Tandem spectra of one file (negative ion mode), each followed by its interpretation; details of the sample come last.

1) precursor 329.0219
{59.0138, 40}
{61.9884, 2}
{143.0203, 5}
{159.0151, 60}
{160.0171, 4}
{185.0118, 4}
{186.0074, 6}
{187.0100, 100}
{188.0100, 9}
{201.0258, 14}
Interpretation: No annotation. CE 27.5.

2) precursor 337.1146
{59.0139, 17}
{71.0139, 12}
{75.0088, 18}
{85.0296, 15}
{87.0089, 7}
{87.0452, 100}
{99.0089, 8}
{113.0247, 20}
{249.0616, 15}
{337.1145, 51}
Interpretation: Likely formula C13H22O10 ([M-H]-, ion C13H21O10-). CE 27.5.
Peaks:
- m/z 59.0139 C2H3O2-
- m/z 71.0139 C3H3O2-
- m/z 75.0088 C2H3O3-
- m/z 85.0296 C4H5O2-
- m/z 87.0089 C3H3O3-
- m/z 87.0452 C4H7O2-
- m/z 99.0089 C4H3O3-
- m/z 113.0247 C5H5O3-
- m/z 249.0616 C9H13O8- (C4H8O2 lost)
- m/z 337.1145 C13H21O10- precursor

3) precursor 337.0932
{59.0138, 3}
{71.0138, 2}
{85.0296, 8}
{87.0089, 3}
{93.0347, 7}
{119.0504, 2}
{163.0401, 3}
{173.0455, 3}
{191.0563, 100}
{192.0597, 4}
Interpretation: C16H18O8, [M-H]-: 1,3,4-trihydroxy-5-[(E)-3-(4-hydroxyphenyl)prop-2-enoyl]oxycyclohexane-1-carboxylic acid or an isomer (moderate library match). O=C(C=Cc1ccc(O)cc1)OC1CC(O)(C(=O)O)CC(O)C1O. (Organooxygen compounds). CE 27.5.
Peaks:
- m/z 93.0347 C6H5O-
- m/z 163.0401 C9H7O3- (C7H10O5 lost)
- m/z 173.0455 C7H9O5- (C9H8O3 lost)
- m/z 191.0563 C7H11O6- (C9H6O2 lost)

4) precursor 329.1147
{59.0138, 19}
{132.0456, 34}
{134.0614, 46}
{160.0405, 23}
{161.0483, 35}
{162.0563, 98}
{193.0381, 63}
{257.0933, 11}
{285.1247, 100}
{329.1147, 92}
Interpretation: Likely formula C17H18N2O5 ([M-H]-, ion C17H17N2O5-). CE 27.5.
Peaks:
- m/z 59.0138 C2H3O2-
- m/z 132.0456 C8H6NO- (C9H11NO4 lost)
- m/z 134.0614 C8H8NO- (C9H9NO4 lost)
- m/z 160.0405 C9H6NO2- (C8H11NO3 lost)
- m/z 161.0483 C9H7NO2-•
- m/z 162.0563 C9H8NO2- (C8H9NO3 lost)
- m/z 193.0381 C9H7NO4-•
- m/z 257.0933 C14H13N2O3- (C3H4O2 lost)
- m/z 285.1247 C16H17N2O3- (CO2 lost)
- m/z 329.1147 C17H17N2O5- precursor

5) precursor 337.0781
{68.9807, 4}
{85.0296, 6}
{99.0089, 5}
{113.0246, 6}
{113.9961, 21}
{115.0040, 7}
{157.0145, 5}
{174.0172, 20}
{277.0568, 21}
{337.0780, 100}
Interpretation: [M-H]- of ascorbyl glucoside (C12H18O11); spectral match. O=C1OC(C(O)CO)C(O)=C1OC1OC(CO)C(O)C(O)C1O Isomers are not excluded. CE 27.5.
Peaks:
- m/z 85.0296 C4H5O2-
- m/z 99.0089 C4H3O3-
- m/z 113.0246 C5H5O3-
- m/z 113.9961 C4H2O4-•
- m/z 115.0040 C4H3O4-
- m/z 157.0145 C6H5O5- (C6H12O6 lost)
- m/z 174.0172 C6H6O6-•
- m/z 277.0568 C10H13O9- (C2H4O2 lost)
- m/z 337.0780 C12H17O11- precursor

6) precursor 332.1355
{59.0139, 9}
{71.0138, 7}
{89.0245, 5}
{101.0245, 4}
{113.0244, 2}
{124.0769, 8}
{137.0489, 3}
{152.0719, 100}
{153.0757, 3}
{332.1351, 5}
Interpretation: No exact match. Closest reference: Hydroxytyrosol 1-O-glucoside, OCC1OC(OCCc2ccc(O)c(O)c2)C(O)C(O)C1O ([M-H]- 315.1085), shifted by +17.0265 (+H3N). (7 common, 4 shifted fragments) That gives C14H22NO8-. Probably ammonia added, most simply the ammonium adduct of the same compound; the site is not known. Treat the relationship as a lead only. CE 27.5.
Peaks:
- m/z 59.0139 C2H3O2-
- m/z 71.0138 C3H3O2-
- m/z 89.0245 C3H5O3-
- m/z 101.0245 C4H5O3-
- m/z 113.0244 C5H5O3-
- m/z 124.0769 C7H10NO-
- m/z 152.0719 C8H10NO2- (C6H12O6 lost)
- m/z 332.1351 C14H22NO8- precursor

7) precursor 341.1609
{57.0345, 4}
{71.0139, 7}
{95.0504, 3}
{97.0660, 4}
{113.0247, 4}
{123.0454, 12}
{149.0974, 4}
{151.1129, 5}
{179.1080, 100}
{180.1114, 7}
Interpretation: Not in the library, but it fragments like 2-(hydroxymethyl)-6-(3-hydroxy-5-methylphenoxy)oxane-3,4,5-triol (Cc1cc(O)cc(OC2OC(CO)C(O)C(O)C2O)c1) offset by +56.0626 = +C4H8. 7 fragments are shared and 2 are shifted. So [M-H]- of C17H26O7. The scaffold is a hypothesis. CE 27.5.
Peaks:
- m/z 57.0345 C3H5O-
- m/z 71.0139 C3H3O2-
- m/z 113.0247 C5H5O3-
- m/z 123.0454 C7H7O2-
- m/z 179.1080 C11H15O2- (C6H10O5 lost)

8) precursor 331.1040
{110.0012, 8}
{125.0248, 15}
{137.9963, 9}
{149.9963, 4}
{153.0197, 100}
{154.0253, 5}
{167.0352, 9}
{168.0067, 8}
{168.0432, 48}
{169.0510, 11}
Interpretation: Composition C14H19O9-; not identified further. Likely class: Organooxygen compounds. CE 27.5.
Peaks:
- m/z 125.0248 C6H5O3-
- m/z 153.0197 C7H5O4- (C7H14O5 lost)
- m/z 167.0352 C8H7O4- (C6H12O5 lost)
- m/z 168.0432 C8H8O4-•
- m/z 169.0510 C8H9O4- (C6H10O5 lost)

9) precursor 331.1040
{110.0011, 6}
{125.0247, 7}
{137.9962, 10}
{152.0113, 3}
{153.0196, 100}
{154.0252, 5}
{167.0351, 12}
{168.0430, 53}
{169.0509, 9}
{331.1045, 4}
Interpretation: Composition C14H19O9-; not identified further. Likely class: Organooxygen compounds. CE 27.5.
Peaks:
- m/z 125.0247 C6H5O3-
- m/z 153.0196 C7H5O4- (C7H14O5 lost)
- m/z 167.0351 C8H7O4- (C6H12O5 lost)
- m/z 168.0430 C8H8O4-•
- m/z 169.0509 C8H9O4- (C6H10O5 lost)
- m/z 331.1045 C14H19O9- precursor

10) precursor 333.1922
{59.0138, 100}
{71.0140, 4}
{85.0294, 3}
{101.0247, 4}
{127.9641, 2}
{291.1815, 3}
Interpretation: Likely formula C16H30O7 ([M-H]-, ion C16H29O7-). Likely class: Fatty Acyls. CE 27.5.
Peaks:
- m/z 59.0138 C2H3O2-
- m/z 71.0140 C3H3O2-

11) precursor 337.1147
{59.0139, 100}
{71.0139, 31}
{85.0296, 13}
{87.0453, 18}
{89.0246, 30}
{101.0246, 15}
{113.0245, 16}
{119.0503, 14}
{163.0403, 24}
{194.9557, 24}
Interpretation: Composition C13H21O10-; not identified further. CE 27.5.
Peaks:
- m/z 59.0139 C2H3O2-
- m/z 71.0139 C3H3O2-
- m/z 85.0296 C4H5O2-
- m/z 87.0453 C4H7O2-
- m/z 89.0246 C3H5O3-
- m/z 101.0246 C4H5O3-
- m/z 113.0245 C5H5O3-
- m/z 119.0503 C8H7O-
- m/z 163.0403 C9H7O3- (C4H14O7 lost)

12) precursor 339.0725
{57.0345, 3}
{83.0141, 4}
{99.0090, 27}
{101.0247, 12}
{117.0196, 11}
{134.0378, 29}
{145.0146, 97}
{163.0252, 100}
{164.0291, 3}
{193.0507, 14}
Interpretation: Likely formula C15H16O9 ([M-H]-, ion C15H15O9-). Likely class: Cinnamic acids and derivatives. CE 27.5.
Peaks:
- m/z 83.0141 C4H3O2-
- m/z 99.0090 C4H3O3-
- m/z 101.0247 C4H5O3-
- m/z 117.0196 C4H5O4-
- m/z 134.0378 C8H6O2-•
- m/z 145.0146 C5H5O5- (C10H10O4 lost)
- m/z 163.0252 C5H7O6- (C10H8O3 lost)
- m/z 193.0507 C10H9O4- (C5H6O5 lost)
Candidates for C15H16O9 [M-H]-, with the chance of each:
- 0.16 COc1cc(C=CC(=O)OC(CC(O)C(=O)O)C(=O)O)ccc1O (in silico)
- 0.84 not listed

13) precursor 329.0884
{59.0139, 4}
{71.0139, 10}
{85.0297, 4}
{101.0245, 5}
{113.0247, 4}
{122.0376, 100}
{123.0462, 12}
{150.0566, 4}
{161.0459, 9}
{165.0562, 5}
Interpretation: Likely formula C14H18O9 ([M-H]-, ion C14H17O9-). Likely class: Organooxygen compounds. CE 27.5.
Peaks:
- m/z 71.0139 C3H3O2-
- m/z 101.0245 C4H5O3-
- m/z 113.0247 C5H5O3-
- m/z 122.0376 C7H6O2-•
- m/z 123.0462 C7H7O2-
- m/z 161.0459 C6H9O5- (C8H8O4 lost)
- m/z 165.0562 C9H9O3- (C5H8O6 lost)

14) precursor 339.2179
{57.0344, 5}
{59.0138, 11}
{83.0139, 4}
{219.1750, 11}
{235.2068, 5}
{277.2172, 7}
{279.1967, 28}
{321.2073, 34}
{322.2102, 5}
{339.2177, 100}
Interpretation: Composition C19H31O5-; not identified further. CE 27.5.
Peaks:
- m/z 57.0344 C3H5O-
- m/z 59.0138 C2H3O2-
- m/z 83.0139 C4H3O2-
- m/z 235.2068 C16H27O- (C3H4O4 lost)
- m/z 277.2172 C18H29O2- (CH2O3 lost)
- m/z 279.1967 C17H27O3- (C2H4O2 lost)
- m/z 321.2073 C19H29O4- (H2O lost)
- m/z 339.2177 C19H31O5- precursor

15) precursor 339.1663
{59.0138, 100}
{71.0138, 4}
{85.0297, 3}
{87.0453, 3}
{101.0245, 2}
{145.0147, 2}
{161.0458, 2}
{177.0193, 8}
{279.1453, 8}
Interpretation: Composition C14H27O9-; not identified further. CE 27.5.
Peaks:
- m/z 59.0138 C2H3O2-
- m/z 71.0138 C3H3O2-
- m/z 177.0193 C9H5O4- (C5H22O5 lost)
- m/z 279.1453 C12H23O7- (C2H4O2 lost)

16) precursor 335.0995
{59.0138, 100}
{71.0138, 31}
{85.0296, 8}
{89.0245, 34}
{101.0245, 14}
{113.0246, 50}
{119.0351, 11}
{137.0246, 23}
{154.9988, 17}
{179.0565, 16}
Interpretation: Likely formula C13H20O10 ([M-H]-, ion C13H19O10-). CE 27.5.
Peaks:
- m/z 59.0138 C2H3O2-
- m/z 71.0138 C3H3O2-
- m/z 85.0296 C4H5O2-
- m/z 89.0245 C3H5O3-
- m/z 101.0245 C4H5O3-
- m/z 113.0246 C5H5O3-
- m/z 119.0351 C4H7O4-
- m/z 137.0246 C7H5O3- (C6H14O7 lost)
- m/z 179.0565 C6H11O6- (C7H8O4 lost)

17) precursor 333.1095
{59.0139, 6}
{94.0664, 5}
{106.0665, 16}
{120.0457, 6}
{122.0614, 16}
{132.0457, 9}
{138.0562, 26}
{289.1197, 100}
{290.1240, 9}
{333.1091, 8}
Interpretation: Likely formula C16H18N2O6 ([M-H]-, ion C16H17N2O6-). CE 27.5.
Peaks:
- m/z 59.0139 C2H3O2-
- m/z 94.0664 C6H8N-
- m/z 106.0665 C7H8N-
- m/z 120.0457 C7H6NO-
- m/z 122.0614 C7H8NO-
- m/z 132.0457 C8H6NO-
- m/z 138.0562 C7H8NO2- (C9H9NO4 lost)
- m/z 289.1197 C15H17N2O4- (CO2 lost)
- m/z 333.1091 C16H17N2O6- precursor

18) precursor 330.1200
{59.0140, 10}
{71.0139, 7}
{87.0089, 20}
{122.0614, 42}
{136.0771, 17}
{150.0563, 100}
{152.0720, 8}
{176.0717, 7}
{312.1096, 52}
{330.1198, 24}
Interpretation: Likely formula C14H21NO8 ([M-H]-, ion C14H20NO8-). Likely class: Pyridines and derivatives. CE 27.5.
Peaks:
- m/z 59.0140 C2H3O2-
- m/z 71.0139 C3H3O2-
- m/z 87.0089 C3H3O3-
- m/z 122.0614 C7H8NO-
- m/z 136.0771 C8H10NO- (C6H10O7 lost)
- m/z 150.0563 C8H8NO2- (C6H12O6 lost)
- m/z 152.0720 C8H10NO2- (C6H10O6 lost)
- m/z 176.0717 C10H10NO2- (C4H10O6 lost)
- m/z 312.1096 C14H18NO7- (H2O lost)
- m/z 330.1198 C14H20NO8- precursor
Candidates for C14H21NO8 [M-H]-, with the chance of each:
- 0.26 Pyridoxine + O-Hex, Cc1ncc(COC2OC(CO)C(O)C(O)C2O)c(CO)c1O
- 0.12 Cc1ncc(COC2(CO)OC(CO)C(O)C2O)c(CO)c1O
- 0.07 Cc1ncc(COCC2OC(O)C(O)C(O)C2O)c(CO)c1O
- 0.55 not listed

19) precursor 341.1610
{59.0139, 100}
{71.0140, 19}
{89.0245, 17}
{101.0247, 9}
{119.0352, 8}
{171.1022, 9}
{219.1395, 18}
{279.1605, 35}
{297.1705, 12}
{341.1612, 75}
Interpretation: Composition C17H25O7-; not identified further. CE 27.5.
Peaks:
- m/z 59.0139 C2H3O2-
- m/z 71.0140 C3H3O2-
- m/z 89.0245 C3H5O3-
- m/z 101.0247 C4H5O3-
- m/z 119.0352 C4H7O4-
- m/z 171.1022 C9H15O3- (C8H10O4 lost)
- m/z 219.1395 C14H19O2- (C3H6O5 lost)
- m/z 279.1605 C16H23O4- (CH2O3 lost)
- m/z 341.1612 C17H25O7- precursor

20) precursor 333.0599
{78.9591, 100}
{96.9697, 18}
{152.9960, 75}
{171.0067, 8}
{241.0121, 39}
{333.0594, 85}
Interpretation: Likely formula C9H19O11P ([M-H]-, ion C9H18O11P-). Likely class: Glycerophospholipids. CE 27.5.
Peaks:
- m/z 78.9591 O3P-
- m/z 96.9697 H2O4P-
- m/z 152.9960 C3H6O5P- (C6H12O6 lost)
- m/z 171.0067 C3H8O6P- (C6H10O5 lost)
- m/z 241.0121 C6H10O8P- (C3H8O3 lost)
- m/z 333.0594 C9H18O11P- precursor
Candidates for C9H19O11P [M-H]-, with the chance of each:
- 0.49 Glycerylphosphoinositol, O=P(O)(OCC(O)CO)OC1C(O)C(O)C(O)C(O)C1O
- 0.07 O=P(O)(OCC(O)CO)OC1OC(CO)C(O)C(O)C1O
- 0.03 O=P(O)(OC(CO)CO)OC1C(O)C(O)C(O)C(O)C1O (in silico)
- 0.41 not listed

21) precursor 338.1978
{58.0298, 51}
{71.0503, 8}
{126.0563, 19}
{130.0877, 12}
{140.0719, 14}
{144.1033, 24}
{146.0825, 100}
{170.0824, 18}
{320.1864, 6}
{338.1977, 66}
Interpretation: Likely formula C18H29NO5 ([M-H]-, ion C18H28NO5-). CE 27.5.
Peaks:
- m/z 58.0298 C2H4NO-
- m/z 71.0503 C4H7O-
- m/z 126.0563 C6H8NO2-
- m/z 130.0877 C6H12NO2-
- m/z 140.0719 C7H10NO2- (C11H18O3 lost)
- m/z 144.1033 C7H14NO2- (C11H14O3 lost)
- m/z 146.0825 C6H12NO3- (C12H16O2 lost)
- m/z 170.0824 C8H12NO3- (C10H16O2 lost)
- m/z 338.1977 C18H28NO5- precursor

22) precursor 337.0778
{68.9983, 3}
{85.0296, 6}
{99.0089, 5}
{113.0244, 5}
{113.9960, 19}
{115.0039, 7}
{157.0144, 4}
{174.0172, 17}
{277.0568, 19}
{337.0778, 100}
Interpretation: Level 2: ascorbyl glucoside | C12H18O11 | [M-H]- | O=C1OC(C(O)CO)C(O)=C1OC1OC(CO)C(O)C(O)C1O Regioisomers cannot be ruled out by MS2. Compound class: Lipids and lipid-like molecules > Fatty Acyls. CE 27.5.
Peaks:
- m/z 68.9983 C3HO2-
- m/z 85.0296 C4H5O2-
- m/z 99.0089 C4H3O3-
- m/z 113.0244 C5H5O3-
- m/z 113.9960 C4H2O4-•
- m/z 115.0039 C4H3O4-
- m/z 157.0144 C6H5O5- (C6H12O6 lost)
- m/z 174.0172 C6H6O6-•
- m/z 277.0568 C10H13O9- (C2H4O2 lost)
- m/z 337.0778 C12H17O11- precursor

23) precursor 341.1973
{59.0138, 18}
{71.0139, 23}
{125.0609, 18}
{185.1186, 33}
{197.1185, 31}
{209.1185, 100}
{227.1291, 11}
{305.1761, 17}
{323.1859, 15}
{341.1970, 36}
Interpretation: Likely formula C18H30O6 ([M-H]-, ion C18H29O6-). CE 27.5.
Peaks:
- m/z 59.0138 C2H3O2-
- m/z 71.0139 C3H3O2-
- m/z 125.0609 C7H9O2-
- m/z 185.1186 C10H17O3- (C8H12O3 lost)
- m/z 197.1185 C11H17O3- (C7H12O3 lost)
- m/z 209.1185 C12H17O3- (C6H12O3 lost)
- m/z 227.1291 C12H19O4- (C6H10O2 lost)
- m/z 305.1761 C18H25O4- (2 H2O lost)
- m/z 341.1970 C18H29O6- precursor

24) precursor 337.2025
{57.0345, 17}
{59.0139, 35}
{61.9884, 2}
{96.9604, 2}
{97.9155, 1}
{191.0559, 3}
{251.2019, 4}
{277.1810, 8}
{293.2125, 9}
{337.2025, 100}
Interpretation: Composition C19H29O5-; not identified further. CE 27.5.
Peaks:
- m/z 57.0345 C3H5O-
- m/z 59.0139 C2H3O2-
- m/z 251.2019 C16H27O2- (C3H2O3 lost)
- m/z 277.1810 C17H25O3- (C2H4O2 lost)
- m/z 293.2125 C18H29O3- (CO2 lost)
- m/z 337.2025 C19H29O5- precursor

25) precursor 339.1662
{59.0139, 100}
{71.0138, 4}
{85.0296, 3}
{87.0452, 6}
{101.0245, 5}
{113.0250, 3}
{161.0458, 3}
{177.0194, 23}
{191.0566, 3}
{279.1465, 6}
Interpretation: Composition C14H27O9-; not identified further. CE 27.5.
Peaks:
- m/z 59.0139 C2H3O2-
- m/z 71.0138 C3H3O2-
- m/z 87.0452 C4H7O2-
- m/z 101.0245 C4H5O3-
- m/z 177.0194 C9H5O4- (C5H22O5 lost)
- m/z 279.1465 C12H23O7- (C2H4O2 lost)

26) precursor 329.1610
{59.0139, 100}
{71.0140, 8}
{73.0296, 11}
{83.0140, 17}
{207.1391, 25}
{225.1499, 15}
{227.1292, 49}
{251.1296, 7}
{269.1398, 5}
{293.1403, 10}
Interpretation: Likely formula C16H26O7 ([M-H]-, ion C16H25O7-). CE 27.5.
Peaks:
- m/z 59.0139 C2H3O2-
- m/z 71.0140 C3H3O2-
- m/z 73.0296 C3H5O2-
- m/z 83.0140 C4H3O2-
- m/z 207.1391 C13H19O2- (C3H6O5 lost)
- m/z 225.1499 C13H21O3- (C3H4O4 lost)
- m/z 227.1292 C12H19O4- (C4H6O3 lost)
- m/z 251.1296 C14H19O4- (C2H6O3 lost)
- m/z 269.1398 C14H21O5- (C2H4O2 lost)
- m/z 293.1403 C16H21O5- (2 H2O lost)

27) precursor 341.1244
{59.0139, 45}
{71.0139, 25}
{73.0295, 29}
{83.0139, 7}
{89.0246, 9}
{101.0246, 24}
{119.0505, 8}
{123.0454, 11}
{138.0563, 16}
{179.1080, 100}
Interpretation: Likely formula C16H22O8 ([M-H]-, ion C16H21O8-). CE 27.5.
Peaks:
- m/z 59.0139 C2H3O2-
- m/z 71.0139 C3H3O2-
- m/z 73.0295 C3H5O2-
- m/z 83.0139 C4H3O2-
- m/z 89.0246 C3H5O3-
- m/z 101.0246 C4H5O3-
- m/z 119.0505 C8H7O-
- m/z 123.0454 C7H7O2-
- m/z 179.1080 C11H15O2- (C5H6O6 lost)

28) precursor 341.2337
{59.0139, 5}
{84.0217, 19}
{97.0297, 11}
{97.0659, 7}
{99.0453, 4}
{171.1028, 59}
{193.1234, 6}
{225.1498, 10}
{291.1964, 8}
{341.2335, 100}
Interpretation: Likely formula C19H34O5 ([M-H]-, ion C19H33O5-). Likely class: Fatty Acyls. CE 27.5.
Peaks:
- m/z 59.0139 C2H3O2-
- m/z 97.0297 C5H5O2-
- m/z 97.0659 C6H9O-
- m/z 99.0453 C5H7O2-
- m/z 171.1028 C9H15O3- (C10H18O2 lost)
- m/z 193.1234 C12H17O2- (C7H16O3 lost)
- m/z 225.1498 C13H21O3- (C6H12O2 lost)
- m/z 291.1964 C18H27O3- (CH6O2 lost)
- m/z 341.2335 C19H33O5- precursor

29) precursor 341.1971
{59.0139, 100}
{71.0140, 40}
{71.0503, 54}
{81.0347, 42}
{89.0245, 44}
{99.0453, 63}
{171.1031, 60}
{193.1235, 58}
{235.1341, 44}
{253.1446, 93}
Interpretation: Likely formula C18H30O6 ([M-H]-, ion C18H29O6-). CE 27.5.
Peaks:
- m/z 59.0139 C2H3O2-
- m/z 71.0140 C3H3O2-
- m/z 71.0503 C4H7O-
- m/z 81.0347 C5H5O-
- m/z 89.0245 C3H5O3-
- m/z 99.0453 C5H7O2-
- m/z 171.1031 C9H15O3- (C9H14O3 lost)
- m/z 193.1235 C12H17O2- (C6H12O4 lost)
- m/z 235.1341 C14H19O3- (C4H10O3 lost)
- m/z 253.1446 C14H21O4- (C4H8O2 lost)

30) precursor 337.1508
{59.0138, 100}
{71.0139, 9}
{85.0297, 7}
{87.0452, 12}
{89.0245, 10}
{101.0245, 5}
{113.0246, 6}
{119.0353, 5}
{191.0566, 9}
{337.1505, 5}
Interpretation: Ion formula probably C14H25O9-. CE 27.5.
Peaks:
- m/z 59.0138 C2H3O2-
- m/z 71.0139 C3H3O2-
- m/z 85.0297 C4H5O2-
- m/z 87.0452 C4H7O2-
- m/z 89.0245 C3H5O3-
- m/z 101.0245 C4H5O3-
- m/z 113.0246 C5H5O3-
- m/z 119.0353 C4H7O4-
- m/z 191.0566 C7H11O6- (C7H14O3 lost)
- m/z 337.1505 C14H25O9- precursor

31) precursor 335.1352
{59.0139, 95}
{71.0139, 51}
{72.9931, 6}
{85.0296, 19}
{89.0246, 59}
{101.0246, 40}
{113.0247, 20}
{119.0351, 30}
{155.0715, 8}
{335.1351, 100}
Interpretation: Likely formula C14H24O9 ([M-H]-, ion C14H23O9-). CE 27.5.
Peaks:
- m/z 59.0139 C2H3O2-
- m/z 71.0139 C3H3O2-
- m/z 72.9931 C2HO3-
- m/z 85.0296 C4H5O2-
- m/z 89.0246 C3H5O3-
- m/z 101.0246 C4H5O3-
- m/z 113.0247 C5H5O3-
- m/z 119.0351 C4H7O4-
- m/z 155.0715 C8H11O3- (C6H12O6 lost)
- m/z 335.1351 C14H23O9- precursor

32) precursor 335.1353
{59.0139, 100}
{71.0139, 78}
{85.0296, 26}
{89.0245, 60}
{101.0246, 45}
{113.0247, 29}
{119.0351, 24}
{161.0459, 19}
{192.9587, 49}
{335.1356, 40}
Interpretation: Composition C14H23O9-; not identified further. CE 27.5.
Peaks:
- m/z 59.0139 C2H3O2-
- m/z 71.0139 C3H3O2-
- m/z 85.0296 C4H5O2-
- m/z 89.0245 C3H5O3-
- m/z 101.0246 C4H5O3-
- m/z 113.0247 C5H5O3-
- m/z 119.0351 C4H7O4-
- m/z 161.0459 C6H9O5- (C8H14O4 lost)
- m/z 335.1356 C14H23O9- precursor

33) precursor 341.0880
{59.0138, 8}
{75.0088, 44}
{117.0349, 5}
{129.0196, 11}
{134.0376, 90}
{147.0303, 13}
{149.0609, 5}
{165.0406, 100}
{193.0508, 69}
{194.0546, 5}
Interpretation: Likely formula C15H18O9 ([M-H]-, ion C15H17O9-). Likely class: Cinnamic acids and derivatives. CE 27.5.
Peaks:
- m/z 59.0138 C2H3O2-
- m/z 75.0088 C2H3O3-
- m/z 117.0349 C8H5O-
- m/z 129.0196 C5H5O4-
- m/z 134.0376 C8H6O2-•
- m/z 147.0303 C5H7O5- (C10H10O4 lost)
- m/z 149.0609 C9H9O2- (C6H8O7 lost)
- m/z 165.0406 C5H9O6- (C10H8O3 lost)
- m/z 193.0508 C10H9O4- (C5H8O5 lost)

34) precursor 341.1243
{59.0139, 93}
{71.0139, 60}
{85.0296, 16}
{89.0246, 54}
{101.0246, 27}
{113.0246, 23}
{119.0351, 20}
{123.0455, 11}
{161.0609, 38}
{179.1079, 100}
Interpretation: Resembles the [M-H]- spectrum of Hydroxytyrosol 1-O-glucoside (OCC1OC(OCCc2ccc(O)c(O)c2)C(O)C(O)C1O, m/z 315.1085); the precursor differs by +C2H2. (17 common, 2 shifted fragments) Formula C16H22O8, [M-H]-. The formula is firmer than the structure. CE 27.5.
Peaks:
- m/z 59.0139 C2H3O2-
- m/z 71.0139 C3H3O2-
- m/z 85.0296 C4H5O2-
- m/z 89.0246 C3H5O3-
- m/z 101.0246 C4H5O3-
- m/z 113.0246 C5H5O3-
- m/z 119.0351 C4H7O4-
- m/z 123.0455 C7H7O2-
- m/z 161.0609 C10H9O2- (C6H12O6 lost)

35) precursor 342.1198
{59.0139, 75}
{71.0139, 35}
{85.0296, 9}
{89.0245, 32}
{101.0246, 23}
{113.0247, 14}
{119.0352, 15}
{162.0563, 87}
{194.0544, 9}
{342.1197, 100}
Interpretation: Composition C15H20NO8-; not identified further. CE 27.5.
Peaks:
- m/z 59.0139 C2H3O2-
- m/z 71.0139 C3H3O2-
- m/z 85.0296 C4H5O2-
- m/z 89.0245 C3H5O3-
- m/z 101.0246 C4H5O3-
- m/z 113.0247 C5H5O3-
- m/z 119.0352 C4H7O4-
- m/z 162.0563 C9H8NO2- (C6H12O6 lost)
- m/z 342.1197 C15H20NO8- precursor

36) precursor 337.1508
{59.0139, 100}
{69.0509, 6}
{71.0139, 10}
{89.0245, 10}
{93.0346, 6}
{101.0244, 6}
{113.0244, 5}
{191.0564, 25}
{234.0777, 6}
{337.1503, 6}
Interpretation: Ion formula probably C14H25O9-. CE 27.5.
Peaks:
- m/z 59.0139 C2H3O2-
- m/z 71.0139 C3H3O2-
- m/z 89.0245 C3H5O3-
- m/z 93.0346 C6H5O-
- m/z 101.0244 C4H5O3-
- m/z 113.0244 C5H5O3-
- m/z 191.0564 C7H11O6- (C7H14O3 lost)
- m/z 337.1503 C14H25O9- precursor

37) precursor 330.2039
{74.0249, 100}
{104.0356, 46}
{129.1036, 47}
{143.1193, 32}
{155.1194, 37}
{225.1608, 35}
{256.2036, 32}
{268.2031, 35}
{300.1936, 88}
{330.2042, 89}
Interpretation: Likely formula C15H29N3O5 ([M-H]-, ion C15H28N3O5-). CE 27.5.
Peaks:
- m/z 74.0249 C2H4NO2-
- m/z 104.0356 C3H6NO3-
- m/z 129.1036 C6H13N2O-
- m/z 143.1193 C7H15N2O- (C8H13NO4 lost)
- m/z 155.1194 C8H15N2O- (C7H13NO4 lost)
- m/z 225.1608 C12H21N2O2- (C3H7NO3 lost)
- m/z 256.2036 C13H26N3O2- (C2H2O3 lost)
- m/z 268.2031 C14H26N3O2- (CH2O3 lost)
- m/z 300.1936 C14H26N3O4- (CH2O lost)
- m/z 330.2042 C15H28N3O5- precursor

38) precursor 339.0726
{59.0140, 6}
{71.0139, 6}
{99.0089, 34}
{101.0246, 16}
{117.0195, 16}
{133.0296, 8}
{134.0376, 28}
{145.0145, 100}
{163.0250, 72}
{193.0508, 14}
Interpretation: Likely formula C15H16O9 ([M-H]-, ion C15H15O9-). CE 27.5.
Peaks:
- m/z 59.0140 C2H3O2-
- m/z 71.0139 C3H3O2-
- m/z 99.0089 C4H3O3-
- m/z 101.0246 C4H5O3-
- m/z 117.0195 C4H5O4-
- m/z 133.0296 C8H5O2-
- m/z 134.0376 C8H6O2-•
- m/z 145.0145 C5H5O5- (C10H10O4 lost)
- m/z 163.0250 C5H7O6- (C10H8O3 lost)
- m/z 193.0508 C10H9O4- (C5H6O5 lost)
Candidates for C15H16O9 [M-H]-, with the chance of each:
- 0.16 COc1cc(C=CC(=O)OC(CC(O)C(=O)O)C(=O)O)ccc1O (in silico)
- 0.84 not listed

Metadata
Source given for the study: Platycodon grandiflorus
MS platform: Q Exactive
Title: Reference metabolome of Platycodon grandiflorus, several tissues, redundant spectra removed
